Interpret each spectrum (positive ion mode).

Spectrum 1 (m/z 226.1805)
strong (>30%): 81.0702 [C6H9+ (loss of C7H15NO2)] 83.0857 [C6H11+ (loss of C7H13NO2)] 95.0854 [C7H11+ (loss of C6H13NO2)] 163.1484 [C12H19+ (loss of CH5NO2)] 180.1745 [C12H22N+ (loss of CH2O2)] 226.1799 [C13H24NO2+ (precursor)]
medium (5-30%): 97.1014 [C7H13+ (loss of C6H11NO2)] 107.0854 [C8H11+ (loss of C5H13NO2)] 121.1016 [C9H13+ (loss of C4H11NO2)] 124.1121 [C8H14N+ (loss of C5H10O2)]
Result: Ion formula C13H24NO2+; adduct and structure open. Eluted at 257 s.
Structure candidates, most likely first: 9% 13-amino-13-oxotridecanoic acid, NC(=O)CCCCCCCCCCCC(=O)O as [M+H-H2O]+ (in silico); 3% azacyclotetradecane-2,14-dione, O=C1CCCCCCCCCCCC(=O)N1 as [M+H]+; 3% 12-(methylamino)-12-oxododecanoic acid, CNC(=O)CCCCCCCCCCC(=O)O as [M+H-H2O]+; 85% something else

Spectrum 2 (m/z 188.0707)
strong (>30%): 142.0652 [C10H8N+ (loss of CH2O2)] 160.0757 [C10H10NO+ (loss of CO)]
medium (5-30%): 188.0706 [C11H10NO2+ (precursor)]
weak (<5%): 115.0542 132.0807 [C9H10N+ (loss of C2O2)] 143.0689 144.0807 161.0789
Result: Ion formula C11H10NO2+; adduct and structure open. Eluted at 307 s.

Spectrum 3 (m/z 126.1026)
strong (>30%): 126.1025 [C6H12N3+ (precursor)]
medium (5-30%): 57.9353 68.0498 [C4H6N+ (loss of C2H6N2)] 85.0761 [C4H9N2+ (loss of C2H3N)] 102.9561 116.9721
weak (<5%): 81.0449 [C4H5N2+ (loss of C2H7N)] 84.9456 98.0709 [C4H8N3+ (loss of C2H4)] 118.9674
Result: Ion formula C6H12N3+; adduct and structure open. Eluted at 597 s.

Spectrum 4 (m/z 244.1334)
strong (>30%): 69.0702 [C5H9+ (loss of C10H9NO2)] 160.0759 [C10H10NO+ (loss of C5H8O)] 188.0706 [C11H10NO2+ (loss of C4H8)] 244.1334 [C15H18NO2+ (precursor)]
medium (5-30%): 130.0654 [C9H8N+ (loss of C6H10O2)] 142.0648 [C10H8N+ (loss of C5H10O2)] 176.0710 [C10H10NO2+ (loss of C5H8)] 189.0736 198.1278 [C14H16N+ (loss of CH2O2)]
Result: Ion C15H18NO2+, likely [M+H]+ of C15H17NO2; structure open. Eluted at 307 s.
Structure candidates for C15H17NO2 [M+H]+, most likely first: 10% Monaprenylindole A, CC(C)=CCc1ccc2c(CC(=O)O)c[nH]c2c1; 6% CC(C)=CCOC(=O)Cc1c[nH]c2ccccc12 (in silico); 84% something else

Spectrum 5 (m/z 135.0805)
strong (>30%): 79.0544 [C6H7+ (loss of C3H4O)] 135.0804 [C9H11O+ (precursor)]
medium (5-30%): 55.0183 [C3H3O+ (loss of C6H8)] 91.0544 [C7H7+ (loss of C2H4O)] 93.0700 [C7H9+ (loss of C2H2O)] 107.0493 [C7H7O+ (loss of C2H4)] 107.0856 [C8H11+ (loss of CO)] 117.0699 [C9H9+ (loss of H2O)]
weak (<5%): 67.0546 [C5H7+ (loss of C4H4O)] 105.0695 [C8H9+ (loss of CH2O)]
Result: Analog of 4-Phenyl-3-buten-2-one (CC(=O)C=Cc1ccccc1); mass difference -12.0000, -C. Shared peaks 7, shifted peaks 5. Formula C9H10O, [M+H]+. The formula is firmer than the structure. Eluted at 154 s.

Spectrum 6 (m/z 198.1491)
strong (>30%): 69.0703 [C5H9+ (loss of C6H11NO2)] 93.0701 [C7H9+ (loss of C4H11NO2)] 107.0857 [C8H11+ (loss of C3H9NO2)] 135.1169 [C10H15+ (loss of CH5NO2)] 152.1434 [C10H18N+ (loss of CH2O2)] 153.1274 [C10H17O+ (loss of CH3NO)] 198.1487 [C11H20NO2+ (precursor)]
medium (5-30%): 91.0544 [C7H7+ (loss of C4H13NO2)] 97.0649 [C6H9O+ (loss of C5H11NO)] 170.1540 [C10H20NO+ (loss of CO)]
Result: Ion formula C11H20NO2+; adduct and structure open. Eluted at 212 s.

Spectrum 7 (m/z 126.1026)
strong (>30%): 126.1025 [C6H12N3+ (precursor)]
medium (5-30%): 57.9352 68.0499 [C4H6N+ (loss of C2H6N2)] 85.0761 [C4H9N2+ (loss of C2H3N)] 102.9561 116.9720
weak (<5%): 81.0449 [C4H5N2+ (loss of C2H7N)] 84.9458 109.0763 [C6H9N2+ (loss of NH3)] 118.9675
Result: Ion formula C6H12N3+; adduct and structure open. Eluted at 627 s.

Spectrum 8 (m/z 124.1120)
strong (>30%): 124.1121 [C8H14N+ (precursor)]
medium (5-30%): 55.0547 [C4H7+ (loss of C4H7N)] 67.0546 [C5H7+ (loss of C3H7N)] 79.0543 [C6H7+ (loss of C2H7N)] 81.0699 [C6H9+ (loss of C2H5N)] 82.0653 [C5H8N+ (loss of C3H6)] 107.0854 [C8H11+ (loss of NH3)]
weak (<5%): 58.0655 [C3H8N+ (loss of C5H6)] 83.0605 83.0857 [C6H11+ (loss of C2H3N)]
Result: Ion formula C8H14N+; adduct and structure open. Eluted at 156 s.

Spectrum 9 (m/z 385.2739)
strong (>30%): 67.0546 [C5H7+] 79.0544 [C6H7+] 81.0700 [C6H9+] 91.0543 [C7H7+] 93.0700 [C7H9+] 95.0855 [C7H11+] 105.0698 [C8H9+] 107.0854 [C8H11+] 119.0855 [C9H11+] 385.2740 [C25H37O3+ (precursor)]
Result: Ion formula C25H37O3+; adduct and structure open. Eluted at 356 s.

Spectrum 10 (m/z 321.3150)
strong (>30%): 69.0703 [C5H9+] 81.0702 [C6H9+] 83.0858 [C6H11+] 95.0856 [C7H11+] 97.1012 [C7H13+] 109.1011 [C8H13+] 321.3147 [C22H41O+ (precursor)]
medium (5-30%): 71.0858 [C5H11+] 121.1012 [C9H13+] 303.3040 [C22H39+ (loss of H2O)]
Result: Ion formula C22H41O+; adduct and structure open. Eluted at 543 s.

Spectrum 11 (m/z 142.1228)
strong (>30%): 55.0547 [C4H7+ (loss of C4H9NO)] 83.0857 [C6H11+ (loss of C2H5NO)] 97.1012 [C7H13+ (loss of CH3NO)] 125.0961 [C8H13O+ (loss of NH3)] 142.1227 [C8H16NO+ (precursor)]
medium (5-30%): 57.0704 [C4H9+ (loss of C4H7NO)] 86.0601 [C4H8NO+ (loss of C4H8)] 100.1121 [C6H14N+ (loss of C2H2O)] 107.0856 [C8H11+ (loss of H2O + NH3)] 120.0235
Result: Ion formula C8H16NO+; adduct and structure open. Eluted at 153 s.

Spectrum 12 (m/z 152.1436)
strong (>30%): 152.1434 [C10H18N+ (precursor)]
medium (5-30%): 67.0546 [C5H7+ (loss of C5H11N)] 69.0702 [C5H9+ (loss of C5H9N)] 79.0544 [C6H7+ (loss of C4H11N)] 81.0700 [C6H9+ (loss of C4H9N)] 93.0699 [C7H9+ (loss of C3H9N)] 96.0807 [C6H10N+ (loss of C4H8)] 107.0856 [C8H11+ (loss of C2H7N)] 111.9685 135.1168 [C10H15+ (loss of NH3)]
Result: Level 3: related to the [M+H-H2O]+ ion of Citronellic acid, CC(C)=CCCC(C)CC(=O)O, with +HN -O (-0.9840 Da). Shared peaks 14, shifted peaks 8. That gives C10H18N+. Likely change: O replaced by NH (such as acid to amide). Treat the relationship as a lead only. Possibly an in-source product of scan 6. Eluted at 212 s.

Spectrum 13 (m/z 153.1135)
strong (>30%): 98.0074 122.0714 [C6H8N3+ (loss of CH5N)] 136.0867 [C7H10N3+ (loss of NH3)] 153.1132 [C7H13N4+ (precursor)]
medium (5-30%): 56.0499 [C3H6N+ (loss of C4H7N3)] 89.0020 96.9363 97.0096 98.0712 [C4H8N3+ (loss of C3H5N)] 101.0111
Result: Ion C7H13N4+, likely [M+H]+ of C7H12N4; structure open. Eluted at 624 s.

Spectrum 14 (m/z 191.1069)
strong (>30%): 107.0492 [C7H7O+ (loss of C5H8O)] 191.1068 [C12H15O2+ (precursor)]
medium (5-30%): 79.0544 [C6H7+ (loss of C6H8O2)] 91.9117 95.0490 [C6H7O+ (loss of C6H8O)] 109.0286 [C6H5O2+ (loss of C6H10)] 135.0442 [C8H7O2+ (loss of C4H8)] 150.0273 167.9522 180.1424
Result: Ion formula C12H15O2+; adduct and structure open. Eluted at 298 s.

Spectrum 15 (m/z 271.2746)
strong (>30%): 240.2319 [C15H30NO+ (loss of CH5N)] 271.2740 [C16H35N2O+ (precursor)]
medium (5-30%): 192.9107 241.2364 254.2479 [C16H32NO+ (loss of NH3)]
weak (<5%): 80.9482
Result: Ion C16H35N2O+, likely [M+H]+ of C16H34N2O; structure open. Eluted at 297 s.
Structure candidates for C16H34N2O [M+H]+, most likely first: 30% N-[3-(methylamino)propyl]dodecanamide, CCCCCCCCCCCC(=O)NCCCNC; 7% N-(3-aminopropyl)-N-methyldodecanamide, CCCCCCCCCCCC(=O)N(C)CCCN; 63% something else

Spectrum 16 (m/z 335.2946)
strong (>30%): 67.0546 [C5H7+] 81.0700 [C6H9+] 95.0856 [C7H11+] 109.1013 [C8H13+] 335.2941 [C22H39O2+ (precursor)]
medium (5-30%): 57.0703 [C4H9+] 71.0856 [C5H11+] 83.0855 [C6H11+] 123.1169 [C9H15+] 137.1326 [C10H17+ (loss of C12H22O2)]
Result: Ion formula C22H39O2+; adduct and structure open. Class: Fatty Acyls. Eluted at 451 s.

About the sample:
Source: Mus musculus
Acquired on: Q Exactive
Sample: method: C18 reverse phase, positive mode, Q Exactive; setting: chronic disruption of rhythms; social defeat: yes; latitude and longitude as deposited: 40.10 N, 107.25 W; material: blood plasma; strain: C57BL/6N; time: day 64; treatment: heat-killed Mycobacterium vaccae immunization
Data set: ONR Primary - plasma
